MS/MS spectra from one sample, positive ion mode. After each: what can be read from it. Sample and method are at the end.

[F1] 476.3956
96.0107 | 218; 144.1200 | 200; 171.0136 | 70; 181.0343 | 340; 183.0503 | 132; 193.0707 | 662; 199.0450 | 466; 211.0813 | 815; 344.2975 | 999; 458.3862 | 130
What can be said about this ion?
Unassigned. Retention time: 621 s.

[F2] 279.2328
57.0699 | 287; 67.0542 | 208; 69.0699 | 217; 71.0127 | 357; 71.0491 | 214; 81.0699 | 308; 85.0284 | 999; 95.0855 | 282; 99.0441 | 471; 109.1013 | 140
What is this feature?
The ion is C18H31O2+. Confidence 1.00. Retention time: 623 s.
Assigned peaks: 109.1013: C8H13+; 99.0441: C5H7O2+; 95.0855: C7H11+; 85.0284: C4H5O2+; 81.0699: C6H9+; 71.0491: C4H7O+; 71.0127: C3H3O2+; 69.0699: C5H9+; 67.0542: C5H7+; 57.0699: C4H9+

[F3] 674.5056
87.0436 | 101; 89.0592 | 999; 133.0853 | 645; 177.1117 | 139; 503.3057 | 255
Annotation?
Likely formula C33H68O12 ([M+NH4]+, ion C33H72NO12+). Confidence 0.95. Retention time: 625 s.
Candidates for C33H68O12 [M+NH4]+, with the chance of each: CCCCCCCCCCCOCCOCCOCCOCCOCCOCCOCCOCCOCCOCCOCCO: 0.26; CCCCCCCCCC(C)OCCOCCOCCOCCOCCOCCOCCOCCOCCOCCOCCO (in silico): 0.04; other: 0.70
Assigned peaks: 503.3057: C22H47O12+; 177.1117: C8H17O4+; 89.0592: C4H9O2+; 87.0436: C4H7O2+

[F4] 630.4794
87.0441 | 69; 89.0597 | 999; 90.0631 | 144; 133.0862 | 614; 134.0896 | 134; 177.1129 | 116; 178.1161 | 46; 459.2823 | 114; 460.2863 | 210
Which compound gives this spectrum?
Likely formula C31H64O11 ([M+NH4]+, ion C31H68NO11+). Confidence 0.92. Retention time: 625 s.
Candidates for C31H64O11 [M+NH4]+, with the chance of each: CCCCCCCCCCCOCCOCCOCCOCCOCCOCCOCCOCCOCCOCCO: 0.25; CCCCCC(CCCCC)OCCOCCOCCOCCOCCOCCOCCOCCOCCOCCO: 0.10; CCCCCCCCCC(C)OCCOCCOCCOCCOCCOCCOCCOCCOCCOCCO (in silico): 0.03; other: 0.62
Assigned peaks: 459.2823: C20H43O11+; 177.1129: C8H17O4+; 89.0597: C4H9O2+; 87.0441: C4H7O2+

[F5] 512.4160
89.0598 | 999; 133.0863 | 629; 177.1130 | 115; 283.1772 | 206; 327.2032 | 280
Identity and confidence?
Likely formula C26H54O8 ([M+NH4]+, ion C26H58NO8+). Confidence 0.96. Retention time: 628 s.
Candidates for C26H54O8 [M+NH4]+, with the chance of each: Dodecylheptaglycol, CCCCCCCCCCCCOCCOCCOCCOCCOCCOCCOCCO: 0.30; CCCCCCCCCCC(C)OCCOCCOCCOCCOCCOCCOCCO (in silico): 0.05; other: 0.65
Assigned peaks: 327.2032: C14H31O8+; 177.1130: C8H17O4+; 89.0598: C4H9O2+

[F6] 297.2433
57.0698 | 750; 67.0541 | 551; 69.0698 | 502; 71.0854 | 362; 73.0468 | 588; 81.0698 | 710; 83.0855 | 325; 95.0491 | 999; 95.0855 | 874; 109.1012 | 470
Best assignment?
The ion is C18H33O3+. Confidence 1.00. Retention time: 629 s.
Assigned peaks: 109.1012: C8H13+; 95.0855: C7H11+; 95.0491: C6H7O+; 83.0855: C6H11+; 81.0698: C6H9+; 71.0854: C5H11+; 69.0698: C5H9+; 67.0541: C5H7+; 57.0698: C4H9+

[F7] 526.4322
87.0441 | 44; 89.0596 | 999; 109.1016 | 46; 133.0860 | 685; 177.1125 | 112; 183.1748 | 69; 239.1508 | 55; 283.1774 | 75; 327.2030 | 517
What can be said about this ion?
Likely formula C27H56O8 ([M+NH4]+, ion C27H60NO8+). Likely class: Organooxygen compounds. Confidence 0.99. Retention time: 629 s.
Candidates for C27H56O8 [M+NH4]+, with the chance of each: CCCCCCCCCCCCCOCCOCCOCCOCCOCCOCCOCCO: 0.19; CCCCCCCCCCCC(C)OCCOCCOCCOCCOCCOCCOCCO (in silico): 0.10; other: 0.71
Assigned peaks: 327.2030: C14H31O8+; 183.1748: C12H23O+; 109.1016: C8H13+; 87.0441: C4H7O2+

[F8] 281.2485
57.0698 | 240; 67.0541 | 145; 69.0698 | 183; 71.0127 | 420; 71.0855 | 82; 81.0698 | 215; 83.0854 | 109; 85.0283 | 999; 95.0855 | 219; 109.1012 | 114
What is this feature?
The ion is C18H33O2+. Confidence 0.99. Retention time: 630 s.
Candidates for C18H32O2 [M+H]+, with the chance of each: CCCCCCCCCCCCC1CC(=O)C=C(C)O1 (in silico): 0.13; 5,5-dihexylcyclohexane-1,3-dione, CCCCCCC1(CCCCCC)CC(=O)CC(=O)C1: 0.07; other: 0.80
Assigned peaks: 109.1012: C8H13+; 95.0855: C7H11+; 85.0283: C4H5O2+; 83.0854: C6H11+; 81.0698: C6H9+; 71.0855: C5H11+; 71.0127: C3H3O2+; 69.0698: C5H9+; 67.0541: C5H7+; 57.0698: C4H9+

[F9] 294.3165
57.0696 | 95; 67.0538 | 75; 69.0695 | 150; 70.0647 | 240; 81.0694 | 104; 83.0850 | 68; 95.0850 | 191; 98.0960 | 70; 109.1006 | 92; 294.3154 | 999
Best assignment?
The ion is C20H40N+. Confidence 1.00. Retention time: 633 s.
Assigned peaks: 294.3154: C20H40N+ precursor; 109.1006: C8H13+; 98.0960: C6H12N+; 95.0850: C7H11+; 83.0850: C6H11+; 81.0694: C6H9+; 70.0647: C4H8N+; 69.0695: C5H9+; 67.0538: C5H7+; 57.0696: C4H9+

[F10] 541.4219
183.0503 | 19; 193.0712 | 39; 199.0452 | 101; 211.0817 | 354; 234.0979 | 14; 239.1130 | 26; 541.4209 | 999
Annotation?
No confident match or formula. Retention time: 634 s.

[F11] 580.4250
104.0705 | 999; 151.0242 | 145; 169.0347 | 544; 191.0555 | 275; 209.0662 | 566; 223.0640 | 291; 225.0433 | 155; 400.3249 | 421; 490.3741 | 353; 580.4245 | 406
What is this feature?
Unassigned. Retention time: 634 s.

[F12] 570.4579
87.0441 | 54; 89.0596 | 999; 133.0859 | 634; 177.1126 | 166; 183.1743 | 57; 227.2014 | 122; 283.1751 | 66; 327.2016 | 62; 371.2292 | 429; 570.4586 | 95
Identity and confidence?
Likely formula C29H60O9 ([M+NH4]+, ion C29H64NO9+). Confidence 0.94. Retention time: 635 s.
Candidates for C29H60O9 [M+NH4]+, with the chance of each: CCCCCCCCCCCC(C)OCCOCCOCCOCCOCCOCCOCCOCCO: 0.26; CCCCCCCCCCCCCOCCOCCOCCOCCOCCOCCOCCOCCO: 0.14; CCCCCCCCCCC(CC)OCCOCCOCCOCCOCCOCCOCCOCCO (in silico): 0.04; CCCCCCC(CCCCCC)OCCOCCOCCOCCOCCOCCOCCOCCO (in silico): 0.03; other: 0.53
Assigned peaks: 570.4586: C29H64NO9+ precursor; 371.2292: C16H35O9+; 327.2016: C14H31O8+; 283.1751: C12H27O7+; 227.2014: C14H27O2+; 183.1743: C12H23O+; 177.1126: C8H17O4+; 89.0596: C4H9O2+; 87.0441: C4H7O2+

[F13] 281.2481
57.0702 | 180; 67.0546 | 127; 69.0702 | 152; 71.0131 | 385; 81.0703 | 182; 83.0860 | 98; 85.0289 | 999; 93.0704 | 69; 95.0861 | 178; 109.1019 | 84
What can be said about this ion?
The ion is C18H33O2+. Confidence 0.99. Retention time: 636 s.
Candidates for C18H32O2 [M+H]+, with the chance of each: CCCCCCCCCCCCC1CC(=O)C=C(C)O1 (in silico): 0.13; 5,5-dihexylcyclohexane-1,3-dione, CCCCCCC1(CCCCCC)CC(=O)CC(=O)C1: 0.07; other: 0.80
Assigned peaks: 109.1019: C8H13+; 95.0861: C7H11+; 93.0704: C7H9+; 85.0289: C4H5O2+; 83.0860: C6H11+; 81.0703: C6H9+; 71.0131: C3H3O2+; 69.0702: C5H9+; 67.0546: C5H7+; 57.0702: C4H9+

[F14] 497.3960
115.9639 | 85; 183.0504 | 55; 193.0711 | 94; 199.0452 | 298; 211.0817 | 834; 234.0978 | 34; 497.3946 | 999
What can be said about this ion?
Unassigned. Retention time: 640 s.

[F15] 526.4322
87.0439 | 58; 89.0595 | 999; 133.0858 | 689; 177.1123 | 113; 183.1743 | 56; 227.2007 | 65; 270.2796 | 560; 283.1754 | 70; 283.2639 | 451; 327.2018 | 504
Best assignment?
The ion is C27H60NO8+. Likely class: Organooxygen compounds. Confidence 0.96. Retention time: 640 s.
Assigned peaks: 327.2018: C14H31O8+; 283.2639: C18H35O2+; 283.1754: C12H27O7+; 270.2796: C17H36NO+; 227.2007: C14H27O2+; 183.1743: C12H23O+; 87.0439: C4H7O2+

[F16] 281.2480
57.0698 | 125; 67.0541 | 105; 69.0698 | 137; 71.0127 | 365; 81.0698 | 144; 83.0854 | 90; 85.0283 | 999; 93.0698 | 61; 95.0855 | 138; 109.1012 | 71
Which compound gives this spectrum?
The ion is C18H33O2+. Confidence 0.99. Retention time: 643 s.
Candidates for C18H32O2 [M+H]+, with the chance of each: CCCCCCCCCCCCC1CC(=O)C=C(C)O1 (in silico): 0.13; 5,5-dihexylcyclohexane-1,3-dione, CCCCCCC1(CCCCCC)CC(=O)CC(=O)C1: 0.07; other: 0.80
Assigned peaks: 109.1012: C8H13+; 95.0855: C7H11+; 93.0698: C7H9+; 85.0283: C4H5O2+; 83.0854: C6H11+; 81.0698: C6H9+; 71.0127: C3H3O2+; 69.0698: C5H9+; 67.0541: C5H7+; 57.0698: C4H9+

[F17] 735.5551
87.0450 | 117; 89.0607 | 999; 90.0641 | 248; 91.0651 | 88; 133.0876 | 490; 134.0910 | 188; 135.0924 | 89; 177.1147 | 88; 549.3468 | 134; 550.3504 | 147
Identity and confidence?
Not annotated. Retention time: 644 s.

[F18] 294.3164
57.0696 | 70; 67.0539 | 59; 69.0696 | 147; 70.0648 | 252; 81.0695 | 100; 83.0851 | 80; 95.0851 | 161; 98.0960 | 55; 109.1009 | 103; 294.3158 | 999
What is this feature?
The ion is C20H40N+. Confidence 1.00. Retention time: 652 s.
Assigned peaks: 294.3158: C20H40N+ precursor; 109.1009: C8H13+; 98.0960: C6H12N+; 95.0851: C7H11+; 83.0851: C6H11+; 81.0695: C6H9+; 70.0648: C4H8N+; 69.0696: C5H9+; 67.0539: C5H7+; 57.0696: C4H9+

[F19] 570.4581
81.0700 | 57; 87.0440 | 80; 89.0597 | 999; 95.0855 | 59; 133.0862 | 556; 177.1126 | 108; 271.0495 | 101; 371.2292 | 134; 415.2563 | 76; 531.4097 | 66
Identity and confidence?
Likely formula C29H60O9 ([M+NH4]+, ion C29H64NO9+). Confidence 0.91. Retention time: 654 s.
Candidates for C29H60O9 [M+NH4]+, with the chance of each: CCCCCCCCCCCC(C)OCCOCCOCCOCCOCCOCCOCCOCCO: 0.26; CCCCCCCCCCCCCOCCOCCOCCOCCOCCOCCOCCOCCO: 0.14; CCCCCCCCCCC(CC)OCCOCCOCCOCCOCCOCCOCCOCCO (in silico): 0.04; CCCCCCC(CCCCCC)OCCOCCOCCOCCOCCOCCOCCOCCO (in silico): 0.03; other: 0.53
Assigned peaks: 371.2292: C16H35O9+; 177.1126: C8H17O4+; 95.0855: C7H11+; 89.0597: C4H9O2+; 87.0440: C4H7O2+; 81.0700: C6H9+

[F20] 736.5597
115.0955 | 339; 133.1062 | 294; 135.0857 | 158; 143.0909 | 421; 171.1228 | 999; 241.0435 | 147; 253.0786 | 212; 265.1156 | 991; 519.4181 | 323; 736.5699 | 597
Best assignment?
No confident match or formula. Retention time: 655 s.

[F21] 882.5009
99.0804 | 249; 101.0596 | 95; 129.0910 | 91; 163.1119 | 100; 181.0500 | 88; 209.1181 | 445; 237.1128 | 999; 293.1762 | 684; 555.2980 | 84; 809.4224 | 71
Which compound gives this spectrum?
No confident match or formula. Retention time: 656 s.

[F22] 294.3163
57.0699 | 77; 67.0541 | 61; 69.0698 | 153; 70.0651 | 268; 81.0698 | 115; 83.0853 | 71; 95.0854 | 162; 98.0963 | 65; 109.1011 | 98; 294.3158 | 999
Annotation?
The ion is C20H40N+. Confidence 1.00. Retention time: 656 s.
Assigned peaks: 294.3158: C20H40N+ precursor; 109.1011: C8H13+; 98.0963: C6H12N+; 95.0854: C7H11+; 83.0853: C6H11+; 81.0698: C6H9+; 70.0651: C4H8N+; 69.0698: C5H9+; 67.0541: C5H7+; 57.0699: C4H9+

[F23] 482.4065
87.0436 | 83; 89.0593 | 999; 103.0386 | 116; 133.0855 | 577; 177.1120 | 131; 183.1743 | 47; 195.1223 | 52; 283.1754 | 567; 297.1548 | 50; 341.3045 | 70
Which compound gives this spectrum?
Likely formula C25H52O7 ([M+NH4]+, ion C25H56NO7+). Likely class: Organooxygen compounds. Confidence 0.90. Retention time: 659 s.
Candidates for C25H52O7 [M+NH4]+, with the chance of each: CCCCCCCCCCCCCOCCOCCOCCOCCOCCOCCO: 0.28; CCCCCCCCCCCC(C)OCCOCCOCCOCCOCCOCCO (in silico): 0.06; other: 0.66
Assigned peaks: 283.1754: C12H27O7+; 195.1223: C8H19O5+; 183.1743: C12H23O+; 103.0386: C4H7O3+; 87.0436: C4H7O2+

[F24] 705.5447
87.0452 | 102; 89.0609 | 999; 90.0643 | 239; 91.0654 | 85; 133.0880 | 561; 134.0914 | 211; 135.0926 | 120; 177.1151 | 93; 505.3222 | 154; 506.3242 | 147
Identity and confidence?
Unknown. Retention time: 662 s.

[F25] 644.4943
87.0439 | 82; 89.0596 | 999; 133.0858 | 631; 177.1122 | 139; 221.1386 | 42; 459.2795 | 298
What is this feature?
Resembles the [M+NH4]+ spectrum of Polidocanol (CCCCCCCCCCCCOCCOCCOCCOCCOCCOCCOCCOCCOCCO, m/z 600.4681); the precursor differs by +C2H4O. So [M+NH4]+ of C32H66O11. Treat the relationship as a lead only. Retention time: 664 s.
Assigned peaks: 459.2795: C20H43O11+; 221.1386: C10H21O5+; 177.1122: C8H17O4+; 89.0596: C4H9O2+; 87.0439: C4H7O2+

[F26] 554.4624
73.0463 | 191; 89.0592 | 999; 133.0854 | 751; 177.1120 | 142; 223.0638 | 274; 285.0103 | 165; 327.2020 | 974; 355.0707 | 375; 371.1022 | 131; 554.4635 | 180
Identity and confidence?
Likely formula C29H60O8 ([M+NH4]+, ion C29H64NO8+). Confidence 0.94. Retention time: 665 s.
Candidates for C29H60O8 [M+NH4]+, with the chance of each: CCCCCCCCCCCCCCCOCCOCCOCCOCCOCCOCCOCCO: 0.24; CCCCCCCCCCCCCC(C)OCCOCCOCCOCCOCCOCCOCCO (in silico): 0.06; other: 0.70
Assigned peaks: 554.4635: C29H64NO8+ precursor; 327.2020: C14H31O8+

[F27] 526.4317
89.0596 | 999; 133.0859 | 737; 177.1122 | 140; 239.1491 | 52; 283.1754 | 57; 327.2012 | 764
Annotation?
Likely formula C27H56O8 ([M+NH4]+, ion C27H60NO8+). Confidence 0.99. Retention time: 665 s.
Candidates for C27H56O8 [M+NH4]+, with the chance of each: CCCCCCCCCCCCCOCCOCCOCCOCCOCCOCCOCCO: 0.19; CCCCCCCCCCCC(C)OCCOCCOCCOCCOCCOCCOCCO (in silico): 0.10; other: 0.71
Assigned peaks: 327.2012: C14H31O8+; 283.1754: C12H27O7+; 239.1491: C10H23O6+

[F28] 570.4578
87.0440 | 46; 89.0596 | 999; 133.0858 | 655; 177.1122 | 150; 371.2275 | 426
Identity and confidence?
Likely formula C29H60O9 ([M+NH4]+, ion C29H64NO9+). Likely class: Organooxygen compounds. Confidence 0.96. Retention time: 665 s.
Candidates for C29H60O9 [M+NH4]+, with the chance of each: CCCCCCCCCCCC(C)OCCOCCOCCOCCOCCOCCOCCOCCO: 0.26; CCCCCCCCCCCCCOCCOCCOCCOCCOCCOCCOCCOCCO: 0.14; CCCCCCCCCCC(CC)OCCOCCOCCOCCOCCOCCOCCOCCO (in silico): 0.04; CCCCCCC(CCCCCC)OCCOCCOCCOCCOCCOCCOCCOCCO (in silico): 0.03; other: 0.53
Assigned peaks: 371.2275: C16H35O9+; 177.1122: C8H17O4+; 89.0596: C4H9O2+; 87.0440: C4H7O2+

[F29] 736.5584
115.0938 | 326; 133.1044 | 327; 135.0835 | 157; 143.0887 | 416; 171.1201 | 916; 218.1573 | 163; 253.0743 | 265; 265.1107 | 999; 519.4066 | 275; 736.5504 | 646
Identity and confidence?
Unknown. Retention time: 670 s.

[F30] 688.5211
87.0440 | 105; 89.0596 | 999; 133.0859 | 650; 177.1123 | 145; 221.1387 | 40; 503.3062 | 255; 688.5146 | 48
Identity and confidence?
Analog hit: Polidocanol | CCCCCCCCCCCCOCCOCCOCCOCCOCCOCCOCCOCCOCCO | [M+NH4]+ | delta +88.0524 | +C4H8O2. Ion C34H74NO12+, neutral C34H70O12. The link is tentative. Retention time: 671 s.
Assigned peaks: 688.5146: C34H74NO12+ precursor; 503.3062: C22H47O12+; 221.1387: C10H21O5+; 177.1123: C8H17O4+; 89.0596: C4H9O2+; 87.0440: C4H7O2+

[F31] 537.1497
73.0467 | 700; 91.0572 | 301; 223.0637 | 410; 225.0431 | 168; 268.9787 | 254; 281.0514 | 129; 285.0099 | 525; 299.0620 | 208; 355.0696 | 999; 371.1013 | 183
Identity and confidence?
No annotation. Retention time: 672 s.

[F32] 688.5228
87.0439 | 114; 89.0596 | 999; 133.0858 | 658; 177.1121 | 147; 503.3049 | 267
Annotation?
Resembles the [M+NH4]+ spectrum of Polidocanol (CCCCCCCCCCCCOCCOCCOCCOCCOCCOCCOCCOCCOCCO, m/z 600.4681); the precursor differs by +C4H8O2. Formula C34H70O12, [M+NH4]+. The scaffold is a hypothesis. Retention time: 675 s.
Assigned peaks: 503.3049: C22H47O12+; 177.1121: C8H17O4+; 89.0596: C4H9O2+; 87.0439: C4H7O2+

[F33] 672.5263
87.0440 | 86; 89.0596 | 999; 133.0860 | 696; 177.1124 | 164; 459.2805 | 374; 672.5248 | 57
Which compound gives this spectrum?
Likely formula C34H70O11 ([M+NH4]+, ion C34H74NO11+). Confidence 0.93. Retention time: 679 s.
Candidates for C34H70O11 [M+NH4]+, with the chance of each: CCCCCCCCCCCCCCOCCOCCOCCOCCOCCOCCOCCOCCOCCOCCO: 0.28; CCCCCCCCCCCCC(C)OCCOCCOCCOCCOCCOCCOCCOCCOCCOCCO (in silico): 0.05; other: 0.67
Assigned peaks: 672.5248: C34H74NO11+ precursor; 459.2805: C20H43O11+; 177.1124: C8H17O4+; 89.0596: C4H9O2+; 87.0440: C4H7O2+

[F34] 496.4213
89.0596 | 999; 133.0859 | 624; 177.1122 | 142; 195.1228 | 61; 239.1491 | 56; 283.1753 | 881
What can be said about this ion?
Likely formula C26H54O7 ([M+NH4]+, ion C26H58NO7+). Confidence 0.92. Retention time: 681 s.
Candidates for C26H54O7 [M+NH4]+, with the chance of each: 3,6,9,12,15,18-Hexaoxadotriacontan-1-ol, CCCCCCCCCCCCCCOCCOCCOCCOCCOCCOCCO: 0.30; CCCCCCCCCCCCC(C)OCCOCCOCCOCCOCCOCCO (in silico): 0.07; other: 0.63
Assigned peaks: 283.1753: C12H27O7+; 239.1491: C10H23O6+; 195.1228: C8H19O5+

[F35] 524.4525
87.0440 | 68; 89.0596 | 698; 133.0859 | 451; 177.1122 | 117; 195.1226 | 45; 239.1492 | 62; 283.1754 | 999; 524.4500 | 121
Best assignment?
Likely formula C28H58O7 ([M+NH4]+, ion C28H62NO7+). Confidence 0.94. Retention time: 682 s.
Candidates for C28H58O7 [M+NH4]+, with the chance of each: CCCCCCCCCCCCCCCCOCCOCCOCCOCCOCCOCCO: 0.45; CCCCCCCCCCCCCCC(C)OCCOCCOCCOCCOCCOCCO (in silico): 0.04; other: 0.51
Assigned peaks: 524.4500: C28H62NO7+ precursor; 283.1754: C12H27O7+; 239.1492: C10H23O6+; 195.1226: C8H19O5+; 87.0440: C4H7O2+

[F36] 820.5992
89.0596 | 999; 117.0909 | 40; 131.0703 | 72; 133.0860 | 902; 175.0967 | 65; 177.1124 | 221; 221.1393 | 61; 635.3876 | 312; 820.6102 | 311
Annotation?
Not annotated. Retention time: 684 s.

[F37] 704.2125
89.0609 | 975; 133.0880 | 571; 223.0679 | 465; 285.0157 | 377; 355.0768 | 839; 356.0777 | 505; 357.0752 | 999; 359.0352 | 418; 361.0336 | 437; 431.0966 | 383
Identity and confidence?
Unassigned. Retention time: 688 s.

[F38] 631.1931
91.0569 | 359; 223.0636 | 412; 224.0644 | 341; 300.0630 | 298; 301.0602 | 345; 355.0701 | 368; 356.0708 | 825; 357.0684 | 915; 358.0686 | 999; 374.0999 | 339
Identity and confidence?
Not annotated. Retention time: 689 s.

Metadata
Acquired on: Orbitrap ID-X
Method: Orbitrap ID-X LC-MS/MS
Run type: blank
Project: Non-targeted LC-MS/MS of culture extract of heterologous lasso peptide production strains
